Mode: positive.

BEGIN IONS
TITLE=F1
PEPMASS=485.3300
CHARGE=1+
81.0701 34 C6H9+
95.0855 61 C7H11+
107.0855 35
109.1013 34 C8H13+
111.0804 100 C7H11O+
119.0855 34
121.1011 39
133.1012 31
145.1010 36
147.1168 35
149.1325 30
159.1168 50
161.1328 47
173.1325 75
187.1487 35
189.1631 28 C14H21+
201.1635 58
343.2229 66 C23H29F2+
END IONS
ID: Precursor ion composition C30H43F2N2O+; no structure assigned. tR 237 s.

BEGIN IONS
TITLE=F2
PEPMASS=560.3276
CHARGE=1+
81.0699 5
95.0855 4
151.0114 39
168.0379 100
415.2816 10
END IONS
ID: Unassigned. tR 297 s.

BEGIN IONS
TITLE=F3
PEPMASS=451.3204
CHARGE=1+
81.0700 69 C6H9+
93.0698 40 C7H9+
95.0856 100 C7H11+
105.0700 47 C8H9+
107.0854 57 C8H11+
109.1011 70 C8H13+
119.0856 55 C9H11+
121.1011 59
133.1012 53 C10H13+
140.0681 50
145.1008 53 C11H13+
147.1167 70 C11H15+
159.1168 54 C12H15+
161.1324 46 C12H17+
173.1325 54 C13H17+
175.1479 55 C13H19+
185.1324 40 C14H17+
290.2192 62
END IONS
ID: Level 3: related to the [M+H]+ ion of a known compound, CC(=CCCC(C)C1CCC2(C)C3=CCC4C(C)(C)C(=O)CCC4(C)C3CCC12C)C(=O)O, with -H4 (-4.0313 Da). (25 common, 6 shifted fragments) That gives C30H42O3 ([M+H]+). Treat the relationship as a lead only. tR 301 s.

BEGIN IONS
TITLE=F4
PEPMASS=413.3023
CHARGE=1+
81.0700 24 C6H9+
85.0285 22
95.0855 29 C7H11+
107.0855 21 C8H11+
109.1011 22 C8H13+
119.0855 30 C9H11+
121.1011 28
133.1007 19 C10H13+
135.1168 19 C10H15+
137.0596 21
147.1169 28 C11H15+
157.1015 28 C12H13+
159.1169 24 C12H15+
253.1948 89 C19H25+
254.1982 16
271.2052 100 C19H27O+
272.2088 19
413.3062 30 C27H41O3+ (precursor)
END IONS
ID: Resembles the [M+H]+ spectrum of diosgenin (CC1CCC2(OC1)OC1CC3C4CC=C5CC(O)CCC5(C)C4CCC3(C)C1C2C, m/z 415.3207); the precursor differs by -H2. (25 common, 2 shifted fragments) Likely C27H40O3, observed as [M+H]+. The formula is firmer than the structure. tR 317 s.

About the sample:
Source: Mus musculus
MS platform: Q Exactive
Preparation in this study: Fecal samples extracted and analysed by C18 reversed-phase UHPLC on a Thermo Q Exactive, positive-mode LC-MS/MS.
Sample metadata: strain: C57BL/6N; material: feces; treatment: sleep disruption; latitude and longitude as deposited: 42.06 N, 87.67 W; time: before sleep disruption; method: C18 RP UHPLC, Q Exactive, positive mode; medium: regular chow diet
Study: ONR MouseStudy
Keywords: Sleep Disruption
